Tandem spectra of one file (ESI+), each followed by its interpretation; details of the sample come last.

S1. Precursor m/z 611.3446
126.0931 28
180.1028 91 C10H14NO2+
194.0838 30
289.1550 33
301.1559 151 C17H21N2O3+
302.1601 31
329.1503 83 C18H21N2O4+
330.1562 28
331.1662 32
343.1670 196 C19H23N2O4+
344.1745 433 C19H24N2O4+•
345.1788 100
359.1623 78 C19H23N2O5+
360.1688 38
361.1743 34
466.2334 61 C26H32N3O5+ (C7H15NO2 lost)
467.2411 34
468.2497 999 C26H34N3O5+ (C7H13NO2 lost)
469.2536 374
470.2560 58
485.2540 24
486.2603 71 C26H36N3O6+ (C7H11NO lost)
487.2628 27
591.3151 40
593.3337 677 C33H45N4O6+ (H2O lost)
594.3385 270
595.3423 63
611.3434 77 C33H47N4O7+ (precursor)
Interpretation: Likely formula C33H46N4O7 ([M+H]+, ion C33H47N4O7+). Retention 237 s.
Possible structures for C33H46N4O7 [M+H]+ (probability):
- 6% CCC1C(C=C2NC(Cc3[nH]c(CC4NC(=O)C(C(C)O)=C4C)c(C)c3CCC(=O)O)=C(CCC(=O)O)C2C)NC(=O)C1C
- 6% CC=C1C(O)NC(Cc2[nH]c(C=c3[nH]c(=C(O)C4NC(=O)C(C)C4CC)c(C)c3CCC(=O)O)c(CCC(=O)O)c2C)C1C
- 88% none of these

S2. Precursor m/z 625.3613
180.1034 27
289.1572 31
301.1558 120 C17H21N2O3+
302.1595 23
329.1504 61 C18H21N2O4+
343.1667 145 C19H23N2O4+
344.1746 426 C19H24N2O4+•
345.1780 96
373.1788 32
466.2347 84 C26H32N3O5+ (C8H17NO2 lost)
467.2402 40
468.2510 999 C26H34N3O5+ (C8H15NO2 lost)
469.2541 342
470.2592 63
540.0083 41
591.3184 27
593.3344 771 C33H45N4O6+ (CH4O lost)
594.3375 331
595.3416 65
622.0297 338
623.0326 82
625.3607 21 C34H49N4O7+ (precursor)
Interpretation: Likely formula C34H48N4O7 ([M+H]+, ion C34H49N4O7+). Class: Tetrapyrroles and derivatives. Retention 243 s.

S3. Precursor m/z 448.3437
128.0713 164 C6H10NO2+
161.1336 34
255.2119 25
273.2226 32
430.3330 999 C27H44NO3+ (H2O lost)
431.3365 334
432.3394 46
Interpretation: Ion formula C27H46NO4+; adduct and structure open. Class: Steroids and steroid derivatives. Retention 251 s.

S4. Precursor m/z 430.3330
100.0767 23 C5H10NO+
108.0823 6
116.0731 6
122.0978 8 C8H12N+
126.0915 6
128.0717 177 C6H10NO2+
129.0755 15
140.1078 23 C8H14NO+
147.1179 7 C11H15+
150.0918 6
156.1030 15 C8H14NO2+
158.1173 12 C8H16NO2+
161.1334 44 C12H17+
162.1362 9
166.0854 6
167.0897 6
168.1017 18 C9H14NO2+
180.1043 16
192.1026 7
199.1524 7
244.1457 23 C16H20O2+•
255.2127 29 C19H27+ (C8H17NO3 lost)
273.2231 49 C19H29O+ (C8H15NO2 lost)
303.1338 8
304.1686 11
369.2252 7
412.3210 13 C27H42NO2+ (H2O lost)
430.3326 999 C27H44NO3+ (precursor)
Interpretation: Ion formula C27H44NO3+; adduct and structure open. Class: Steroids and steroid derivatives. Retention 251 s.

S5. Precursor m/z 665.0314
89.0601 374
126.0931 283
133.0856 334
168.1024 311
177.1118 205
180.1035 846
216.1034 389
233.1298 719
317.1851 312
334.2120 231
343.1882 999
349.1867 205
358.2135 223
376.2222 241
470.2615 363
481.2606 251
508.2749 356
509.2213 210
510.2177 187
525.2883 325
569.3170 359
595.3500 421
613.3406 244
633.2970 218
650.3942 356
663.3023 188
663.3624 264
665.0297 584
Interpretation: Unknown. Retention 257 s.

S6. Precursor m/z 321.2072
91.0546 160 C7H7+
93.0705 138 C7H9+
105.0700 255 C8H9+
117.0709 297 C9H9+
131.0856 199 C10H11+ (C9H18O4 lost)
133.1017 199 C10H13+ (C9H16O4 lost)
143.0865 341 C11H11+ (C8H18O4 lost)
145.1014 159 C11H13+ (C8H16O4 lost)
147.1177 130 C11H15+ (C8H14O4 lost)
157.1016 455 C12H13+ (C7H16O4 lost)
159.1180 386 C12H15+ (C7H14O4 lost)
161.1319 126
173.1345 132
180.1035 171
183.1170 294
185.1324 148 C14H17+ (C5H12O4 lost)
197.1343 382
198.1397 112
199.1478 611 C15H19+ (C4H10O4 lost)
200.1517 127
211.1492 172 C16H19+ (C3H10O4 lost)
229.1247 157
239.1804 999 C18H23+ (CH6O4 lost)
240.1838 191
243.1419 150
245.1553 178 C16H21O2+ (C3H8O2 lost)
257.1898 530 C18H25O+ (CH2O2 + H2O lost)
285.1857 245 C19H25O2+ (2 H2O lost)
Interpretation: Likely formula C19H28O4 ([M+H]+, ion C19H29O4+). Retention 258 s.

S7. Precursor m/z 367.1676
129.0704 11 C10H9+
144.0565 11 C8H6N3+
156.0814 32 C11H10N+
157.0869 8
168.0814 8 C12H10N+ (C10H9N5 lost)
172.1000 8
173.1077 8 C11H13N2+ (C11H6N4 lost)
180.0816 18 C13H10N+ (C9H9N5 lost)
181.0798 15
182.0845 36 C12H10N2+•
183.0901 11
192.0691 31 C13H8N2+•
195.0925 65 C13H11N2+ (C9H8N4 lost)
196.0977 16
197.1079 46 C13H13N2+ (C9H6N4 lost)
198.1090 8
206.0842 10
207.0925 74 C14H11N2+ (C8H8N4 lost)
208.0958 16
209.0962 13
222.1037 7 C14H12N3+ (C8H7N3 lost)
224.1191 155 C14H14N3+ (C8H5N3 lost)
225.1219 23
232.0880 8 C15H10N3+ (C7H9N3 lost)
249.1149 17 C15H13N4+ (C7H6N2 lost)
350.1417 42 C22H16N5+ (NH3 lost)
351.1405 16
367.1675 999 C22H19N6+ (precursor)
Interpretation: Formula C22H18N6, ion [M+H]+. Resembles Rilpivirine (Cc1cc(C=CC#N)cc(C)c1Nc1ccnc(Nc2ccc(C#N)cc2)n1) but not peak for peak; possibly an isomer. Compound class: Benzene and substituted derivatives. Retention 262 s.

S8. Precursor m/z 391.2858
91.0541 136 C7H7+
93.0702 132 C7H9+
105.0696 101 C8H9+
107.0871 125
119.0872 111
121.1016 256 C9H13+
131.0880 129
133.1020 110 C10H13+
135.1174 133 C10H15+
145.1018 320 C11H13+
147.1158 218
159.1180 374 C12H15+
161.1343 129
169.1014 119 C13H13+
171.1184 131 C13H15+
173.1322 307 C13H17+
180.1031 137
199.1490 212 C15H19+ (C9H20O4 lost)
209.1532 106 C13H21O2+ (C11H18O2 lost)
213.1648 166 C16H21+ (C8H18O4 lost)
225.1666 102
227.1817 131
337.2507 150
343.2622 163
353.2508 133
355.2638 999 C24H35O2+ (2 H2O lost)
356.2683 289
357.2573 137
Interpretation: Ion formula C24H39O4+; adduct and structure open. Class: Steroids and steroid derivatives. Retention 263 s.

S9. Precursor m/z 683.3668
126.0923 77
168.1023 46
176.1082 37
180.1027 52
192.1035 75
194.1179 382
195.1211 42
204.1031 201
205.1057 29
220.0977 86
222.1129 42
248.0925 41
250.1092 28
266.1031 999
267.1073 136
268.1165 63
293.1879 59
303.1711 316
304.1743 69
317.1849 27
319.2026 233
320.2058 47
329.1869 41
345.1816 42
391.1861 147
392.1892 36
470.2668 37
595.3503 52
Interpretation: Unknown. Retention 273 s.

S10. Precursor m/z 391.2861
95.0865 115 C7H11+
105.0704 190 C8H9+
107.0852 103 C8H11+
109.1023 111 C8H13+
119.0865 135 C9H11+
121.1017 153 C9H13+
131.0863 135 C10H11+
133.1025 165 C10H13+
135.1180 305 C10H15+
145.1015 283 C11H13+
147.1171 306 C11H15+
149.1335 102 C11H17+
159.1172 373 C12H15+
161.1333 257 C12H17+
171.1196 110
173.1337 176 C13H17+
175.1503 132
185.1338 147 C14H17+
193.1226 130 C12H17O2+ (C12H22O2 lost)
199.1493 188 C15H19+ (C9H20O4 lost)
213.1652 202 C16H21+ (C8H18O4 lost)
227.1808 126 C17H23+ (C7H16O4 lost)
273.1853 149 C18H25O2+ (C6H14O2 lost)
309.2594 167 C23H33+ (CH6O4 lost)
319.2441 121 C24H31+ (H8O4 lost)
337.2543 215 C24H33O+ (3 H2O lost)
355.2640 999 C24H35O2+ (2 H2O lost)
356.2671 315
Interpretation: [M+H-H2O]+ of C24H40O5: cholic acid, CC(CCC(=O)O)C1CCC2C3C(O)CC4CC(O)CCC4(C)C3CC(O)C12C, or an isomer much like it. Class: Steroids and steroid derivatives. Retention 275 s.
Possible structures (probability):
- 16% 3alpha,12alpha-Dihydroxy-5beta-chol-8-en-24-oic Acid, CC(CCC(=O)O)C1CCC2C3=C(CC(O)C21C)C1(C)CCC(O)CC1CC3 as [M+H]+
- 10% cholic acid, CC(CCC(=O)O)C1CCC2C3C(O)CC4CC(O)CCC4(C)C3CC(O)C12C as [M+H-H2O]+
- 3% avicholic acid, CC(CCC(=O)O)C1C(O)CC2C3C(O)CC4CC(O)CCC4(C)C3CCC21C as [M+H-H2O]+
- 71% none of these

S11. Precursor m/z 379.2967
81.0709 149 C6H9+
109.1026 109
129.0703 129 C10H9+
135.0813 145 C9H11O+
143.0861 138 C11H11+
147.0813 470 C10H11O+
151.0755 270 C9H11O2+
157.1019 156 C12H13+
161.0971 220 C11H13O+
163.0757 429 C10H11O2+
165.0916 128 C10H13O2+
171.1186 146
175.0765 379 C11H11O2+
175.1124 235 C12H15O+
185.0957 145 C13H13O+ (C9H26N2O2 lost)
189.0925 129 C12H13O2+ (C10H26N2O lost)
189.1277 125 C13H17O+ (C9H22N2O2 lost)
199.1115 134 C14H15O+ (C8H24N2O2 lost)
203.1071 157 C13H15O2+ (C9H24N2O lost)
227.1801 187
245.1914 363 C17H25O+ (C5H14N2O2 lost)
255.1746 199
273.1852 379
290.2129 184 C18H28NO2+ (C4H11NO lost)
344.2596 999 C22H34NO2+ (H2O + NH3 lost)
345.2638 200
361.2855 839 C22H37N2O2+ (H2O lost)
362.2889 173
Interpretation: Ion formula probably C22H39N2O3+. Retention 282 s.

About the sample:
Organism or sample type: Homo sapiens
Mass spectrometer: maXis
Preparation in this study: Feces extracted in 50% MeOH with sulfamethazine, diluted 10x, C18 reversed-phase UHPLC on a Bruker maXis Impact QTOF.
Sample metadata: extract: 50% methanol; material: feces; clinical group: HIV infection with opioid and methamphetamine addiction; treatment: no buffer; method: C18 RP-UHPLC, Bruker maXis Impact
Study: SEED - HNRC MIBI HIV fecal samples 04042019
